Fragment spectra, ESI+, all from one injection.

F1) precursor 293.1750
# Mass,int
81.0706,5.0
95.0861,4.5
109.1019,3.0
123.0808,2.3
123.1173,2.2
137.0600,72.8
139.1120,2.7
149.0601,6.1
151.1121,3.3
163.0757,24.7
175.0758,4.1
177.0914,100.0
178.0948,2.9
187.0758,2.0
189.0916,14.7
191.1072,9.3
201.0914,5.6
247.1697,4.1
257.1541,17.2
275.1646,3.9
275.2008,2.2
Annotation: Ion C17H25O4+, likely [M+H]+ of C17H24O4; structure open. RT 860 s.
Chance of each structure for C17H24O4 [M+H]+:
- Cc1cc(O)cc2c1OC(C)(CCCC(C)C(=O)O)CC2 22%
- Cc1cc(O)cc2c1OC(C)(CCC=C(CO)CO)CC2 9%
- none of these 69%

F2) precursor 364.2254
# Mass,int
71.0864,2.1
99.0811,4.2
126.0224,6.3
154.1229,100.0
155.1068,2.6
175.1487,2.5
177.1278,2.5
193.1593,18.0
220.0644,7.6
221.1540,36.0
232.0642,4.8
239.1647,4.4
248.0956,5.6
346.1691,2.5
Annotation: Unassigned. RT 861 s.

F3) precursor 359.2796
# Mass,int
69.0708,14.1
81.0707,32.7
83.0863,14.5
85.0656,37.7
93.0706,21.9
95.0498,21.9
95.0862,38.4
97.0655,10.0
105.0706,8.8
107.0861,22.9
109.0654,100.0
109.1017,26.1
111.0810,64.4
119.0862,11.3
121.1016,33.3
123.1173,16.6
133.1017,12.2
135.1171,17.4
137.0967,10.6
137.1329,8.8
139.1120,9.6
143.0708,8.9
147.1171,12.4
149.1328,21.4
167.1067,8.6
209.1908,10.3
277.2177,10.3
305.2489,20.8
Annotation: Level 3: related to the [M+H]+ ion of 11-deoxy Prostaglandin F1-beta, CCCCCC(O)C=CC1CCC(O)C1CCCCCCC(=O)O, with +H2O (+18.0106 Da). Ion formula C20H39O5+. Treat the relationship as a lead only. RT 863 s.

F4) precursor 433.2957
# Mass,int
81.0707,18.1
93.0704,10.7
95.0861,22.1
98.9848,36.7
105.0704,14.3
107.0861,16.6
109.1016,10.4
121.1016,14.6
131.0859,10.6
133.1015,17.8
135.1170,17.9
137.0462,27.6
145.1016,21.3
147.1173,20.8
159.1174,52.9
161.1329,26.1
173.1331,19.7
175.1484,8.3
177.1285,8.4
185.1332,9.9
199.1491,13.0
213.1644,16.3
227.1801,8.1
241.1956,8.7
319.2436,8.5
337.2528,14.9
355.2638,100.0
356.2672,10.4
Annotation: Fragment formulas: 355.2638 C24H35O2+, 159.1174 C12H15+. Composition C26H41O5+; not identified further. Class: Steroids and steroid derivatives. RT 865 s.

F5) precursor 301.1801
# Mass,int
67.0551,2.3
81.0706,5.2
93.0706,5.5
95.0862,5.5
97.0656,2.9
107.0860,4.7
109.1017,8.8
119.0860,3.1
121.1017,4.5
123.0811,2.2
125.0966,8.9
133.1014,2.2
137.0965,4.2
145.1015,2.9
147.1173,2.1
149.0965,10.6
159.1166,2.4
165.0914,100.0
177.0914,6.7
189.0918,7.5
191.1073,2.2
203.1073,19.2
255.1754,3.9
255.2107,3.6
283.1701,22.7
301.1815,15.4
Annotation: Fragments: 283.1701 C19H23O2+, 203.1073 C13H15O2+, 165.0914 C10H13O2+, 149.0965 C10H13O+. Composition C19H25O3+; not identified further. RT 866 s.

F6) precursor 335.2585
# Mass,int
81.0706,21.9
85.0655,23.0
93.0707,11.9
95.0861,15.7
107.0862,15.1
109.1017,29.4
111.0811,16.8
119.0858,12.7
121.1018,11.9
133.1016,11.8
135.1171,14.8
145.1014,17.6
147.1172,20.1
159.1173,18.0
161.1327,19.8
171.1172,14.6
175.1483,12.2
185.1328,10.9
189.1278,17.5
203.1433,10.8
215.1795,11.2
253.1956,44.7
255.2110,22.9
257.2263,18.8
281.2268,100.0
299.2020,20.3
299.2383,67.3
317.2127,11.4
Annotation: Fragment formulas: 299.2383 C21H31O+, 281.2268 C21H29+, 253.1956 C19H25+, 109.1017 C8H13+. Composition C21H35O3+; not identified further. Class: Steroids and steroid derivatives. RT 868 s.

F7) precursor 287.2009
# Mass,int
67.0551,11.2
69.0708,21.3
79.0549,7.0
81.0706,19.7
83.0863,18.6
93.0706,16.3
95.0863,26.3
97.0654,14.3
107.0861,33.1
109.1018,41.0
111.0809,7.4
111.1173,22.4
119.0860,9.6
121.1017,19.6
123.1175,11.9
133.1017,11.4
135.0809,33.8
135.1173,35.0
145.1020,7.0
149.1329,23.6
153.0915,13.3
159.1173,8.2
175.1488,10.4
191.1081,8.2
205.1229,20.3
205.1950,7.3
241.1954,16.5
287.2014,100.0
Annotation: Fragment formulas: 149.1329 C11H17+, 135.1173 C10H15+, 135.0809 C9H11O+, 109.1018 C8H13+, 107.0861 C8H11+, 95.0863 C7H11+. Composition C19H27O2+; not identified further. RT 869 s.

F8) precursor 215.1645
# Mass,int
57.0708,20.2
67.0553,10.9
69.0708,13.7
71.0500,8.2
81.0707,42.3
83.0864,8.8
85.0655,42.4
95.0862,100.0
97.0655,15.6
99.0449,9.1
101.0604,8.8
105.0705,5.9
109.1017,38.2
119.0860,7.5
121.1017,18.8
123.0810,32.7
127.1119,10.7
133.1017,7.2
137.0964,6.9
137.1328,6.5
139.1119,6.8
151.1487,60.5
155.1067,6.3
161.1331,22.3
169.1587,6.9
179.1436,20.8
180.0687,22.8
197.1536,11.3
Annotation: Fragment formulas: 109.1017 C8H13+, 95.0862 C7H11+, 85.0655 C5H9O+, 81.0707 C6H9+. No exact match. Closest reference: 3-Hydroxydecanoic acid, CCCCCCCC(O)CC(=O)O ([M+H]+ 189.1485), shifted by +26.0157 (+C2H2). So [M+H]+ of C12H22O3. The scaffold is a hypothesis. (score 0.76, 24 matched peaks). RT 869 s.

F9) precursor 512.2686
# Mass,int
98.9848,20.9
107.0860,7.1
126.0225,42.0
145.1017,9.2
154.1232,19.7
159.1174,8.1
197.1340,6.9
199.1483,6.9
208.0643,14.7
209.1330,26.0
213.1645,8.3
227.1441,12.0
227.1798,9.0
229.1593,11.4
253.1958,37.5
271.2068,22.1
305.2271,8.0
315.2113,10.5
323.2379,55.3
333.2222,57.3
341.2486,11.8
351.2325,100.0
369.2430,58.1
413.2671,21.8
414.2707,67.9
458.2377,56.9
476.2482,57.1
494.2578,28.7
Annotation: Composition C26H42NO7S+; not identified further. Class: Steroids and steroid derivatives. RT 870 s.

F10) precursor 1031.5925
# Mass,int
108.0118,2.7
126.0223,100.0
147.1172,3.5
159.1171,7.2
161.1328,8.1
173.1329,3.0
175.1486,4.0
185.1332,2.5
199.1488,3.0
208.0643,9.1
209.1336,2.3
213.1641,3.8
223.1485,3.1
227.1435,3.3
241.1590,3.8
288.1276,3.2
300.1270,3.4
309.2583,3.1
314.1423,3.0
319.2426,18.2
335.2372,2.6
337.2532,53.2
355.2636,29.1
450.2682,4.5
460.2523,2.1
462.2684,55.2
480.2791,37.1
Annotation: Fragment formulas: 462.2684 C26H40NO4S+, 355.2636 C24H35O2+, 208.0643 C7H14NO4S+, 126.0223 C2H8NO3S+. Composition C52H91N2O14S2+; not identified further. RT 872 s.
Chance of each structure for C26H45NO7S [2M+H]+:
- taurohyocholic acid, CC(CCC(=O)NCCS(=O)(=O)O)C1CCC2C3C(O)C(O)C4CC(O)CCC4(C)C3CCC12C 30%
- none of these 70%

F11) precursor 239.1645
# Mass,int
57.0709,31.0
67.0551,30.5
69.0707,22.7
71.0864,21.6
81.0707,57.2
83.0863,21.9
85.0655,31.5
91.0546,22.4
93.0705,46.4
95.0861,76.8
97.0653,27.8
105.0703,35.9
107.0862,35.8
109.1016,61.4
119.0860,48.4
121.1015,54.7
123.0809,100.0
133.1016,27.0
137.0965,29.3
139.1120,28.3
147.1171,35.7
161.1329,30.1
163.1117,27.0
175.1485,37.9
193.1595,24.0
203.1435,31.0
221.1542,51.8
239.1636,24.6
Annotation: Peaks explained: 221.1542 C14H21O2+, 123.0809 C8H11O+, 121.1015 C9H13+, 109.1016 C8H13+, 95.0861 C7H11+, 81.0707 C6H9+. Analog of 1-methyl-4-(6-methylhept-5-en-2-yl)-2,3-dioxabicyclo[2.2.2]oct-5-ene (CC(C)=CCCC(C)C12C=CC(C)(CC1)OO2); mass difference +1.9793, +O -CH2. Formula C14H22O3, [M+H]+. The link is tentative. RT 873 s.

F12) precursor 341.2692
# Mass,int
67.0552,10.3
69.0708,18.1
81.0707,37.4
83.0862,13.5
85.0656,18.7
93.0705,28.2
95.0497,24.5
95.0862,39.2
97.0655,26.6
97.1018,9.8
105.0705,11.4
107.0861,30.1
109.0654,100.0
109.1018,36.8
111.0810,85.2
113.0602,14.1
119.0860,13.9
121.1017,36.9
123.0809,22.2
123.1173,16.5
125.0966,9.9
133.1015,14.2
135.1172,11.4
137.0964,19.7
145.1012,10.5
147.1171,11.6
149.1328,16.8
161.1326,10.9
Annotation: Main product ions: 121.1017 C9H13+, 111.0810 C7H11O+, 109.1018 C8H13+, 109.0654 C7H9O+, 95.0862 C7H11+, 81.0707 C6H9+. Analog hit: methyl (2E,4E,8E)-7,13-dihydroxy-4,8,12-trimethyltetradeca-2,4,8-trienoate | COC(=O)C=CC(C)=CCC(O)C(C)=CCCC(C)C(C)O | [M+H]+ | delta +30.0470 | +C2H6. Ion C20H37O4+, neutral C20H36O4. The scaffold is a hypothesis. RT 876 s.

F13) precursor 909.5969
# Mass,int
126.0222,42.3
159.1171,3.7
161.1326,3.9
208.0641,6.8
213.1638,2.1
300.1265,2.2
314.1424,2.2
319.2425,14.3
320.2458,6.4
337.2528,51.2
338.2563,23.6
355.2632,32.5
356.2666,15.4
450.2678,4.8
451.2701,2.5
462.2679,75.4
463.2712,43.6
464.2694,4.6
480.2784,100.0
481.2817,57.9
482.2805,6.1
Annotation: Not annotated. RT 876 s.

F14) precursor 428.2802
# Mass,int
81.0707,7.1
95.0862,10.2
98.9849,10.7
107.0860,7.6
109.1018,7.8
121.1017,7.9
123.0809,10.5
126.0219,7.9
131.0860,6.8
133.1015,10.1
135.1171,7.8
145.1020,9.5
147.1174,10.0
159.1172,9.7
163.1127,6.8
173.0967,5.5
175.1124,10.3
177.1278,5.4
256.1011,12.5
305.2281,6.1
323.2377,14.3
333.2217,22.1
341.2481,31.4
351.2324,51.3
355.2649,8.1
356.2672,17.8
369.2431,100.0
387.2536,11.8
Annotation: Composition C26H38NO4+; not identified further. Another ion of the same compound would help confirm this. RT 878 s.

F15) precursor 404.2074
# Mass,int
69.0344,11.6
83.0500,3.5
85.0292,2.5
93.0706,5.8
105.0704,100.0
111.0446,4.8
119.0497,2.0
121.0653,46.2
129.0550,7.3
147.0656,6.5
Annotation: Fragment formulas: 121.0653 C8H9O+, 105.0704 C8H9+. Ion C22H30NO6+, likely [M+NH4]+ of C22H26O6; structure open. RT 878 s.
Chance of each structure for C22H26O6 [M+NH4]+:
- Cc1ccc(C2OC3COC(c4ccc(C)cc4)OC3C(C(O)CO)O2)cc1 47%
- Cc1ccc(C2OCC(C(O)C(O)C3COC(c4ccc(C)cc4)O3)O2)cc1 9%
- Cc1ccccc1C1OC2COC(c3ccccc3C)OC2C(C(O)CO)O1 4%
- Cc1ccc(C2OCC(C3OC(c4ccc(C)cc4)OC3C(O)CO)O2)cc1 3%
- none of these 37%

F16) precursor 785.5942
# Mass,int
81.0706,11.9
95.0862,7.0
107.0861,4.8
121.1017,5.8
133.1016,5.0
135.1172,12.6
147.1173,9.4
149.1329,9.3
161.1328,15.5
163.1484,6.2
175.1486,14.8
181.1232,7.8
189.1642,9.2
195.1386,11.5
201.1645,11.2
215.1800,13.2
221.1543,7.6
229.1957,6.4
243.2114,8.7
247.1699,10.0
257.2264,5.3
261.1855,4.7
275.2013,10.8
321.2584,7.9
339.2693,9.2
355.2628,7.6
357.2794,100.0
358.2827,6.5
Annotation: Fragments: 357.2794 C24H37O2+, 161.1328 C12H17+. Composition C48H81O8+; not identified further. Class: Steroids and steroid derivatives. RT 878 s.
Chance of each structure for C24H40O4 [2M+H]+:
- Hyodeoxycholic acid, CC(CCC(=O)O)C1CCC2C3CC(O)C4CC(O)CCC4(C)C3CCC12C 30%
- ChenoDeoxyCholic acid, CC(CCC(=O)O)C1CCC2C3C(O)CC4CC(O)CCC4(C)C3CCC12C 12%
- CC(CCC(=O)O)C1CCC2C3CCC4CC(O)CCC4(C)C3C(O)CC12C 4%
- none of these 54%

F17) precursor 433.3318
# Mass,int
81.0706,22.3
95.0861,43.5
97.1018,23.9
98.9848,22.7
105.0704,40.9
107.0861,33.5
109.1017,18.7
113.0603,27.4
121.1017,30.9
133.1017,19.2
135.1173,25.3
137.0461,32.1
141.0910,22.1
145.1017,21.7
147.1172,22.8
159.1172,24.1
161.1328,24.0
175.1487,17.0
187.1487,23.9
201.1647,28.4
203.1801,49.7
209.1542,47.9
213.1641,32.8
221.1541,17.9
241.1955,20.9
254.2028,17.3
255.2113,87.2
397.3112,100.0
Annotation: Fragments: 397.3112 C27H41O2+, 255.2113 C19H27+, 209.1542 C13H21O2+, 203.1801 C15H23+. Composition C27H45O4+; not identified further. Class: Steroids and steroid derivatives. RT 879 s.
Chance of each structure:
- CC(CCCC(C)C1C(O)CC2C3C(O)CC4CC(O)CCC4(C)C3CCC21C)C(=O)O as [M+H-H2O]+ 18%
- 3beta,4beta-dihydroxycholest-5-en-26-oate, CC(CCCC(C)C1CCC2C3CC=C4C(O)C(O)CCC4(C)C3CCC12C)C(=O)O as [M+H]+ 5%
- CC(CCCC(C)C1CC(O)C2C3C(O)CC4CC(O)CCC4(C)C3CCC12C)C(=O)O as [M+H-H2O]+ 3%
- none of these 74%

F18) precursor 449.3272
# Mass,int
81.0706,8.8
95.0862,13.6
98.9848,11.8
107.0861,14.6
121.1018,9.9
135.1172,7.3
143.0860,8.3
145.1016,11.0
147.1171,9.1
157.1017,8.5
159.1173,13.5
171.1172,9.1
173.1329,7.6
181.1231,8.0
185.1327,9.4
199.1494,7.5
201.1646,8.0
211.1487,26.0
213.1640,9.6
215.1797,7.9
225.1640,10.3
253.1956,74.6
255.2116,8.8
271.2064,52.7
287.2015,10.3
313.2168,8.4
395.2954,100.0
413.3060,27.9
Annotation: Assigned ions: 413.3060 C27H41O3+, 395.2954 C27H39O2+, 271.2064 C19H27O+, 211.1487 C16H19+. Level 3: related to the [M+H-H2O]+ ion of a known compound, CC(CCC(O)CCO)C1CCC2C3C(O)CC4CC(O)CCC4(C)C3CC(O)C12C, with +CO (+27.9949 Da). That gives C27H45O5+. The scaffold is a hypothesis. RT 881 s.

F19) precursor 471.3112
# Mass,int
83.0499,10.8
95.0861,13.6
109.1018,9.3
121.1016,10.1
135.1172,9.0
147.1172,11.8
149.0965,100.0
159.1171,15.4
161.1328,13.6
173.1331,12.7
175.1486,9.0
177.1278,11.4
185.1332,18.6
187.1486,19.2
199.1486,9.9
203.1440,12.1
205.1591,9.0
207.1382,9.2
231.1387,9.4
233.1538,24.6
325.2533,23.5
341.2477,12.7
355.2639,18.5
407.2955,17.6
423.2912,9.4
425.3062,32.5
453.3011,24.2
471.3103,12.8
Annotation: Fragment formulas: 453.3011 C29H41O4+, 425.3062 C28H41O3+, 325.2533 C23H33O+, 233.1538 C15H21O2+, 187.1486 C14H19+, 149.0965 C10H13O+. Composition C29H43O5+; not identified further. RT 883 s.

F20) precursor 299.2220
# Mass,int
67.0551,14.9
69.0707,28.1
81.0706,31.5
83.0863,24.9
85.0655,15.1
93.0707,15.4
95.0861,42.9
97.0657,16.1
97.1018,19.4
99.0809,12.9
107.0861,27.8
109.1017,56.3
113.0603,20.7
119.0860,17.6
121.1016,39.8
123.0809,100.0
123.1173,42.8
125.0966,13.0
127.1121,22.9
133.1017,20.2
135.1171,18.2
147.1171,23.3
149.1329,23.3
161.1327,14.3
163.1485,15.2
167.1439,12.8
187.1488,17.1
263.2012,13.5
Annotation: Fragment formulas: 123.1173 C9H15+, 123.0809 C8H11O+, 121.1016 C9H13+, 109.1017 C8H13+, 95.0861 C7H11+, 81.0706 C6H9+. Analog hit: FA 18:2;O | [M+H]+ | delta +1.9793 | +O -CH2. So [M+H]+ of C17H30O4. The scaffold is a hypothesis. RT 884 s.

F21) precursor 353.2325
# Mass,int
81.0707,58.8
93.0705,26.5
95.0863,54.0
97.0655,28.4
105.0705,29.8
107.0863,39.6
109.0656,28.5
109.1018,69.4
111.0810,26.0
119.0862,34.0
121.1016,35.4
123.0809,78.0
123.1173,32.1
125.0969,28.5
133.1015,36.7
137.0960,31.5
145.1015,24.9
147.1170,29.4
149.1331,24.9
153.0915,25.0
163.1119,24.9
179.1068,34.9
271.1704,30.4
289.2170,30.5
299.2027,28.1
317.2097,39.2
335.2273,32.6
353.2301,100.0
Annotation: Not annotated. RT 884 s.

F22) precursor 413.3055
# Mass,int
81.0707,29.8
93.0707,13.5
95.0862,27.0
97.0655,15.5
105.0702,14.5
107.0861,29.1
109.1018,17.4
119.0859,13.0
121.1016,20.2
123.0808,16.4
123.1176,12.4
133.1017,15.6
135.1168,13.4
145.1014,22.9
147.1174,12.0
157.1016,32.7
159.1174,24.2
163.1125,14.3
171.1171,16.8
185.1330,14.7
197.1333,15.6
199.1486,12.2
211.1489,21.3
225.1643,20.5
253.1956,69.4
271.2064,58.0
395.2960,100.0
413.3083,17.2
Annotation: Fragment formulas: 395.2960 C27H39O2+, 253.1956 C19H25+. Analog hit: diosgenin | CC1CCC2(OC1)OC1CC3C4CC=C5CC(O)CCC5(C)C4CCC3(C)C1C2C | [M+H-H2O]+ | delta +15.9949 | +O. That gives C27H41O3+. Treat the relationship as a lead only. RT 886 s.

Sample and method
Sample origin: Mus musculus
Mass spectrometer: Q-Exactive
Study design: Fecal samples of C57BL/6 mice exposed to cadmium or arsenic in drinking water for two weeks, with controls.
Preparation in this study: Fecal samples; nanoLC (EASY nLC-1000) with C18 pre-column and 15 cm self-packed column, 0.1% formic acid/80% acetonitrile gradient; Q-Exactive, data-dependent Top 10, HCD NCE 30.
Sample metadata: material: feces; medium: drinking water; strain: C57BL/6; time: 2 weeks exposure; method: nanoLC Q-Exactive positive DDA
Dataset: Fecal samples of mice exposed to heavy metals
